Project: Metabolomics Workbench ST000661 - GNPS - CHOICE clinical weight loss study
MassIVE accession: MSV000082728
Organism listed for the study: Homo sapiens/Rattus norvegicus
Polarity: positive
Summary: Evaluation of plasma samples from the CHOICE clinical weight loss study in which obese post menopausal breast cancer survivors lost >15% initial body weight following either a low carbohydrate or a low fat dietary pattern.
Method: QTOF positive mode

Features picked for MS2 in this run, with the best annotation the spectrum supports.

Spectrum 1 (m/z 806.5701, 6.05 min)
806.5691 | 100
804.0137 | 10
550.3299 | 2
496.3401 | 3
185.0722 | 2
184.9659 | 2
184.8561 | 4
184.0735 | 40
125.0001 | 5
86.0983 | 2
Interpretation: Lipid: PC 38:6 (C46H80NO8P, [M+H]+).
Assigned peaks: 125.0001: C2H6O4P+; 184.0735: C5H15NO4P+; 496.3401: C24H51NO7P+; 550.3299: C30H49NO6P+; 806.5691: C46H81NO8P+ precursor

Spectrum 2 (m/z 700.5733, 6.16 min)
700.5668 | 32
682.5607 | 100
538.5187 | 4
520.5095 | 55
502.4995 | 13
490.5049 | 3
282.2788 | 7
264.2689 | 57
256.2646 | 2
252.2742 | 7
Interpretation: HexCer 18:1;O2/16:0, C40H77NO8, [M+H]+; hexosylceramide by its class-specific fragments.
Assigned peaks: 264.2689: C18H34N+; 282.2788: C18H36NO+; 502.4995: C34H64NO+ (loss of C6H14O7); 520.5095: C34H66NO2+ (loss of C6H12O6); 538.5187: C34H68NO3+ (loss of C6H10O5); 682.5607: C40H76NO7+ (loss of H2O); 700.5668: C40H78NO8+ precursor

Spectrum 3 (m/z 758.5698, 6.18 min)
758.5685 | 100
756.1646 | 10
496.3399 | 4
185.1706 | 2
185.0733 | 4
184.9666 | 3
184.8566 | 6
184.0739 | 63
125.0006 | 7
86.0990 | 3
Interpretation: Fragments are those of a phosphatidylcholine. Mass fits PC 34:2, C42H80NO8P, as [M+H]+.
Assigned peaks: 125.0006: C2H6O4P+; 184.0739: C5H15NO4P+; 496.3399: C24H51NO7P+; 758.5685: C42H81NO8P+ precursor

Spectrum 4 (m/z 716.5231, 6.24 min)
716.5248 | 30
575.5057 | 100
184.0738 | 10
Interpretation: The ion is C39H75NO8P+. Likely class: Glycerophospholipids. (p = 0.98).
Assigned peaks: 184.0738: C5H15NO4P+; 575.5057: C37H67O4+ (loss of C2H8NO4P); 716.5248: C39H75NO8P+ precursor

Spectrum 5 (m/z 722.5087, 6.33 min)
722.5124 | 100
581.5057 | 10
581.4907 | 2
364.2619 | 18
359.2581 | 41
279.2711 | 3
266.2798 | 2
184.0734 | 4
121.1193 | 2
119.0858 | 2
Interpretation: The ion is C41H73NO7P+. Likely class: Glycerophospholipids. (p = 1.00).
Assigned peaks: 119.0858: C9H11+; 184.0734: C5H15NO4P+; 359.2581: C23H35O3+; 364.2619: C18H39NO4P+; 581.5057: C36H70O3P+ (loss of C5H3NO4); 722.5124: C41H73NO7P+ precursor

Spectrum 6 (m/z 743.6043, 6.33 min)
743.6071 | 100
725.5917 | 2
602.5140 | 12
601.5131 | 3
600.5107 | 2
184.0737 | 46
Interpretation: Fragments are those of a sphingomyelin. Mass fits SM 37:2;O2, C42H83N2O6P, as [M+H]+.
Assigned peaks: 184.0737: C5H15NO4P+; 600.5107: C35H71NO4P+ (loss of C7H13NO2); 743.6071: C42H84N2O6P+ precursor

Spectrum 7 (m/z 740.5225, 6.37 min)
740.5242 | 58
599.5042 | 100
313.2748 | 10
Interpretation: The ion is C41H75NO8P+. Likely class: Glycerophospholipids. (p = 1.00).
Assigned peaks: 313.2748: C19H37O3+; 599.5042: C39H67O4+ (loss of C2H8NO4P); 740.5242: C41H75NO8P+ precursor

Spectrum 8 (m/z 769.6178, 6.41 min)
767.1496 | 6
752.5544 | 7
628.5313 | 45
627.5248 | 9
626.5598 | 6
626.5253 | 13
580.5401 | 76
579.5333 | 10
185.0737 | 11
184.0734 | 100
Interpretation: Precursor ion composition C44H86N2O6P+; no structure assigned.
Assigned peaks: 184.0734: C5H15NO4P+

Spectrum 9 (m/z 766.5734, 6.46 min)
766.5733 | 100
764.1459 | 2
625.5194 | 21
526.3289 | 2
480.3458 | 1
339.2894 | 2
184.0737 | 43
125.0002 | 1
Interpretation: Lipid: PC O-36:5 (C44H80NO7P, [M+H]+).
Assigned peaks: 184.0737: C5H15NO4P+; 339.2894: C21H39O3+; 526.3289: C28H49NO6P+; 766.5733: C44H81NO7P+ precursor

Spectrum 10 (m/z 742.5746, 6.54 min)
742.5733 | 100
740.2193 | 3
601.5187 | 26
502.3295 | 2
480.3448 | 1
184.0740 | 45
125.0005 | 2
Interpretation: ether phosphatidylcholine; PC O-34:3; C42H80NO7P; [M+H]+.
Assigned peaks: 184.0740: C5H15NO4P+; 502.3295: C26H49NO6P+; 601.5187: C39H69O4+ (loss of C3H12NO3P); 742.5733: C42H81NO7P+ precursor

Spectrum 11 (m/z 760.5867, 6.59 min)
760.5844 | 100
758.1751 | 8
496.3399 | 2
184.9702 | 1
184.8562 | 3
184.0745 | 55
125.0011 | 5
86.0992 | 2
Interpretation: Fragments are those of a phosphatidylcholine. Mass fits PC 34:1, C42H82NO8P, as [M+H]+.
Assigned peaks: 125.0011: C2H6O4P+; 184.0745: C5H15NO4P+; 496.3399: C24H51NO7P+; 760.5844: C42H83NO8P+ precursor

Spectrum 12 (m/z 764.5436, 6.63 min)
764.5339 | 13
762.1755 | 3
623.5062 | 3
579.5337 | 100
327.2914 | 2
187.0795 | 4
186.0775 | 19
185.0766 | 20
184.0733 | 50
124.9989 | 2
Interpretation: Lipid: PS 34:0 (C40H78NO10P, [M+H]+).
Assigned peaks: 186.0775: C8H12NO4+; 579.5337: C37H71O4+ (loss of C3H8NO6P)

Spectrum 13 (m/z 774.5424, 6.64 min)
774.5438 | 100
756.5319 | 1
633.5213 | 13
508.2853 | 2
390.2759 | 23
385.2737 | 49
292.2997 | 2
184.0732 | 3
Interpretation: The ion is C45H77NO7P+. Likely class: Glycerophospholipids. (p = 1.00).
Assigned peaks: 184.0732: C5H15NO4P+; 390.2759: C20H41NO4P+; 508.2853: C27H43NO6P+; 774.5438: C45H77NO7P+ precursor

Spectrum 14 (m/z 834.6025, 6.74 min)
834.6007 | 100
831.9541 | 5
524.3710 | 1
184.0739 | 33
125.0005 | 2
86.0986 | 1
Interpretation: PC 40:6, C48H84NO8P, [M+H]+; phosphatidylcholine by its class-specific fragments.
Assigned peaks: 125.0005: C2H6O4P+; 184.0739: C5H15NO4P+; 834.6007: C48H85NO8P+ precursor

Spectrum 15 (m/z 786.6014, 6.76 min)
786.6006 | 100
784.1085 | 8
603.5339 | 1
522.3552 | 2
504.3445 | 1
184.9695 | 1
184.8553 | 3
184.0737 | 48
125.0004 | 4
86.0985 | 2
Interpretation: PC 36:2, C44H84NO8P, [M+H]+; phosphatidylcholine by its class-specific fragments.
Assigned peaks: 125.0004: C2H6O4P+; 184.0737: C5H15NO4P+; 786.6006: C44H85NO8P+ precursor

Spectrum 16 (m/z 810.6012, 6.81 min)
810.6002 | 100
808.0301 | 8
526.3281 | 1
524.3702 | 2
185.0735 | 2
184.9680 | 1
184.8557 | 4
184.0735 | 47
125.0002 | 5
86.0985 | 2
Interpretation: Lipid: PC 38:4 (C46H84NO8P, [M+H]+). Only the total of carbons and double bonds is known.
Assigned peaks: 125.0002: C2H6O4P+; 184.0735: C5H15NO4P+; 524.3702: C26H55NO7P+; 810.6002: C46H85NO8P+ precursor

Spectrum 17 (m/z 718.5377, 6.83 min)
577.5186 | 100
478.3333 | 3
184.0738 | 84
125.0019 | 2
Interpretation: The ion is C39H77NO8P+. Likely class: Glycerophospholipids. (p = 1.00).
Assigned peaks: 184.0738: C5H15NO4P+; 577.5186: C37H69O4+ (loss of C2H8NO4P)

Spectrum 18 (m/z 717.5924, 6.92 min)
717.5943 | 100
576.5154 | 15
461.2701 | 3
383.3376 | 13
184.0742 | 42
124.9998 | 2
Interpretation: SM 35:1;O2, C40H81N2O6P, [M+H]+; sphingomyelin by its class-specific fragments.
Assigned peaks: 124.9998: C2H6O4P+; 184.0742: C5H15NO4P+; 576.5154: C33H71NO4P+ (loss of C7H11NO2); 717.5943: C40H82N2O6P+ precursor

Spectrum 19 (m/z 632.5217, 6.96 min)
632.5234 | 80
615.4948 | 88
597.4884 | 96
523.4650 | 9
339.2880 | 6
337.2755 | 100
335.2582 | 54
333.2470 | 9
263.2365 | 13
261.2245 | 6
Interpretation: Lipid: DG 18:2_18:3 (C39H66O5, [M+NH4]+).
Assigned peaks: 263.2365: C18H31O+; 335.2582: C21H35O3+; 337.2755: C21H37O3+; 597.4884: C39H65O4+ (loss of H2O + NH3); 632.5234: C39H70NO5+ precursor

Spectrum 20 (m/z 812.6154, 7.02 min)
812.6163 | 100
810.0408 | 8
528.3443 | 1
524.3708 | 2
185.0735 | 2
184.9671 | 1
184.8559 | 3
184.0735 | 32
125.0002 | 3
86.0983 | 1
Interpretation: Level 3: PC 38:3 | C46H86NO8P | [M+H]+.
Assigned peaks: 125.0002: C2H6O4P+; 184.0735: C5H15NO4P+; 524.3708: C26H55NO7P+; 812.6163: C46H87NO8P+ precursor

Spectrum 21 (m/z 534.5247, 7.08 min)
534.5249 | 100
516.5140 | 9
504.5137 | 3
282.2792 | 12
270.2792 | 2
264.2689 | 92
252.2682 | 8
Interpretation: The ion is C35H68NO2+. Likely class: Sphingolipids. (p = 1.00).
Assigned peaks: 252.2682: C17H34N+; 264.2689: C18H34N+; 282.2792: C18H36NO+; 516.5140: C35H66NO+ (loss of H2O); 534.5249: C35H68NO2+ precursor

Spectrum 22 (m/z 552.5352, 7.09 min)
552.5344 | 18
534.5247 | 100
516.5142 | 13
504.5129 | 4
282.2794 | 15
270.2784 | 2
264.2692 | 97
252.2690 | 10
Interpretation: Cer 18:1;O2/17:0, C35H69NO3, [M+H]+; ceramide by its class-specific fragments.
Assigned peaks: 252.2690: C17H34N+; 264.2692: C18H34N+; 282.2794: C18H36NO+; 516.5142: C35H66NO+ (loss of 2 H2O); 534.5247: C35H68NO2+ (loss of H2O); 552.5344: C35H70NO3+ precursor

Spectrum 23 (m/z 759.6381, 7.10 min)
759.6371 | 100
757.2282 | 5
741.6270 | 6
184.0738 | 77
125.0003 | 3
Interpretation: Lipid: SM 38:1;O2 (C43H87N2O6P, [M+H]+). Sum composition; the individual chains are not resolved.
Assigned peaks: 125.0003: C2H6O4P+; 184.0738: C5H15NO4P+; 741.6270: C43H86N2O5P+ (loss of H2O); 759.6371: C43H88N2O6P+ precursor

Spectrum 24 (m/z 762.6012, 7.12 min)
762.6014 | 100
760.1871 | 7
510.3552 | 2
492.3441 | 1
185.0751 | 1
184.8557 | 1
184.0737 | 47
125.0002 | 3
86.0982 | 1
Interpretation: PC 34:0, C42H84NO8P, [M+H]+; phosphatidylcholine by its class-specific fragments.
Assigned peaks: 125.0002: C2H6O4P+; 184.0737: C5H15NO4P+; 762.6014: C42H85NO8P+ precursor

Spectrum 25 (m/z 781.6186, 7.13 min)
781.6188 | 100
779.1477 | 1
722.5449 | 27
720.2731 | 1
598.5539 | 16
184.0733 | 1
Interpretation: Likely formula C43H87N2O6P ([M+Na]+, ion C43H87N2NaO6P+). Likely class: Sphingolipids. (p = 0.90).
Assigned peaks: 722.5449: C40H78NNaO6P+ (loss of C3H9N); 781.6188: C43H87N2NaO6P+ precursor

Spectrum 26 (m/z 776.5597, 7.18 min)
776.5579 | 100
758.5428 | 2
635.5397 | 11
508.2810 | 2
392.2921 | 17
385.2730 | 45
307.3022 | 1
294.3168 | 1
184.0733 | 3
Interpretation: The ion is C45H79NO7P+. Likely class: Glycerophospholipids. (p = 1.00).
Assigned peaks: 184.0733: C5H15NO4P+; 392.2921: C20H43NO4P+; 508.2810: C27H43NO6P+; 776.5579: C45H79NO7P+ precursor

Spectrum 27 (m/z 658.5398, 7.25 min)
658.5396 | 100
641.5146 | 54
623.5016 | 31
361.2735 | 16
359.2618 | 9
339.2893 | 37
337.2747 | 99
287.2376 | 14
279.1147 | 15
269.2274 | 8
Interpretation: Lipid: DG 38:6 (C41H68O5, [M+NH4]+).
Assigned peaks: 269.2274: C20H29+; 287.2376: C20H31O+; 337.2747: C21H37O3+; 339.2893: C21H39O3+; 361.2735: C23H37O3+; 623.5016: C41H67O4+ (loss of H2O + NH3); 641.5146: C41H69O5+ (loss of NH3); 658.5396: C41H72NO5+ precursor

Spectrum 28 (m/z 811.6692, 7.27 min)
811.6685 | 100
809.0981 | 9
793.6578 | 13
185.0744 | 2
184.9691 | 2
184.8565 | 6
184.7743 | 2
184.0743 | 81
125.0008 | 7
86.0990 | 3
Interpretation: Fragments are those of a sphingomyelin. Mass fits SM 42:3;O2, C47H91N2O6P, as [M+H]+.
Assigned peaks: 125.0008: C2H6O4P+; 184.0743: C5H15NO4P+; 793.6578: C47H90N2O5P+ (loss of H2O); 811.6685: C47H92N2O6P+ precursor

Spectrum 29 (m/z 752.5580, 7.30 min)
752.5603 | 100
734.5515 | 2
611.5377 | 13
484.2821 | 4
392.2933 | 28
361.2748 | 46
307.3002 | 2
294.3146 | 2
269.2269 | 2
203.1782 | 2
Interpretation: Lipid PE O-38:5 (C43H78NO7P, [M+H]+); chains and positions are not fixed. (p = 0.99).
Assigned peaks: 294.3146: C20H40N+; 307.3002: C21H39O+; 361.2748: C23H37O3+; 392.2933: C20H43NO4P+; 484.2821: C25H43NO6P+; 734.5515: C43H77NO6P+ (loss of H2O); 752.5603: C43H79NO7P+ precursor

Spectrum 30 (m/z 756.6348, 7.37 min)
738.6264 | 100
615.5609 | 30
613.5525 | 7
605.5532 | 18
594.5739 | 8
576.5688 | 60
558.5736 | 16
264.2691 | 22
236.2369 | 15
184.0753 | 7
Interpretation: Likely formula C44H85NO8 ([M+H]+, ion C44H86NO8+). Likely class: Sphingolipids. (p = 0.96).
Assigned peaks: 184.0753: C12H10NO+; 236.2369: C16H30N+; 264.2691: C18H34N+; 605.5532: C39H73O4+ (loss of C5H13NO4); 738.6264: C44H84NO7+ (loss of H2O)

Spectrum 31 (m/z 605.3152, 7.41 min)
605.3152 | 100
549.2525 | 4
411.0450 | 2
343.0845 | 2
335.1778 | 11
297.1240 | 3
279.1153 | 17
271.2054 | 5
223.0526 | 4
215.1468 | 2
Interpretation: [M+H]+ of C33H50O6P2. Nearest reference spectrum Bis (2,4-di-tert-butylphenyl) pentaerythritol diphosphite, CC(C)(C)c1ccc(OP2OCC3(CO2)COP(Oc2ccc(C(C)(C)C)cc2C(C)(C)C)OC3)c(C(C)(C)C)c1; the fit is partial, so an isomer is as likely.
Assigned peaks: 223.0526: C11H12O3P+; 271.2054: C19H27O+; 279.1153: C15H20O3P+; 335.1778: C19H28O3P+; 605.3152: C33H51O6P2+ precursor

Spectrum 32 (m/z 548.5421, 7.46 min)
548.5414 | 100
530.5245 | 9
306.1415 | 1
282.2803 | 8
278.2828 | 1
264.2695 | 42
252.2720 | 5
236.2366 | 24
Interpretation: [M+H-H2O]+ of Cer 36:1;O2, C36H71NO3 (rule-based lipid annotation).
Assigned peaks: 236.2366: C16H30N+; 264.2695: C18H34N+; 282.2803: C18H36NO+; 548.5414: C36H70NO2+ precursor

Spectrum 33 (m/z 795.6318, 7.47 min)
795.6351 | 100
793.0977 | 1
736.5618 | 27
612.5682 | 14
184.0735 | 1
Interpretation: Likely formula C44H89N2O6P ([M+Na]+, ion C44H89N2NaO6P+). Likely class: Sphingolipids. (p = 0.95).
Assigned peaks: 612.5682: C39H75NNaO2+ (loss of C5H14NO4P); 736.5618: C41H80NNaO6P+ (loss of C3H9N); 795.6351: C44H89N2NaO6P+ precursor

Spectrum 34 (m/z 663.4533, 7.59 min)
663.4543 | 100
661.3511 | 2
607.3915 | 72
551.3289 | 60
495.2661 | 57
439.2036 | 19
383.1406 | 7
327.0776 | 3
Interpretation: Neutral formula C42H63O4P ([M+H]+); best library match Tris(2,4-di-tert-butylphenyl)phosphate, SMILES CC(C)(C)c1ccc(OP(=O)(Oc2ccc(C(C)(C)C)cc2C(C)(C)C)Oc2ccc(C(C)(C)C)cc2C(C)(C)C)c(C(C)(C)C)c1. Belongs to Organic acids and derivatives / Organic phosphoric acids and derivatives.
Assigned peaks: 383.1406: C22H24O4P+; 439.2036: C26H32O4P+; 495.2661: C30H40O4P+ (loss of C12H24); 551.3289: C34H48O4P+ (loss of C8H16); 607.3915: C38H56O4P+ (loss of C4H8); 663.4543: C42H64O4P+ precursor

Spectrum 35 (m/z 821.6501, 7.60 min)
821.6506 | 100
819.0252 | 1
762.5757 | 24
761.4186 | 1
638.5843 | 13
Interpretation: Likely formula C46H91N2O6P ([M+Na]+, ion C46H91N2NaO6P+). Likely class: Sphingolipids. (p = 0.98).
Assigned peaks: 638.5843: C41H77NNaO2+ (loss of C5H14NO4P); 762.5757: C43H82NNaO6P+ (loss of C3H9N); 821.6506: C46H91N2NaO6P+ precursor

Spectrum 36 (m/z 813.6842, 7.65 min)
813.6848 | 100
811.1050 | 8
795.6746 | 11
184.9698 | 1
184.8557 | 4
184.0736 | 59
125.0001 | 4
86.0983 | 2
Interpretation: Level 3: SM 42:2;O2 | C47H93N2O6P | [M+H]+.
Assigned peaks: 125.0001: C2H6O4P+; 184.0736: C5H15NO4P+; 795.6746: C47H92N2O5P+ (loss of H2O); 813.6848: C47H94N2O6P+ precursor

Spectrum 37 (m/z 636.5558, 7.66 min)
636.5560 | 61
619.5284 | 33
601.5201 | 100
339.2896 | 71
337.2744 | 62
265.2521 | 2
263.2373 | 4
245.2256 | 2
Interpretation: Fragments are those of a diacylglycerol. Mass fits DG 18:1_18:2, C39H70O5, as [M+NH4]+.
Assigned peaks: 263.2373: C18H31O+; 337.2744: C21H37O3+; 339.2896: C21H39O3+; 601.5201: C39H69O4+ (loss of H2O + NH3); 619.5284: C39H71O5+ (loss of NH3); 636.5560: C39H74NO5+ precursor

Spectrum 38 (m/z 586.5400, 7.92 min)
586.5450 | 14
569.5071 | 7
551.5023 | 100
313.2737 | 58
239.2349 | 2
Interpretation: Lipid: DG 16:0_16:0 (C35H68O5, [M+NH4]+). Branching and the place of the chain on the backbone are not determined.
Assigned peaks: 313.2737: C19H37O3+; 551.5023: C35H67O4+ (loss of H2O + NH3); 586.5450: C35H72NO5+ precursor
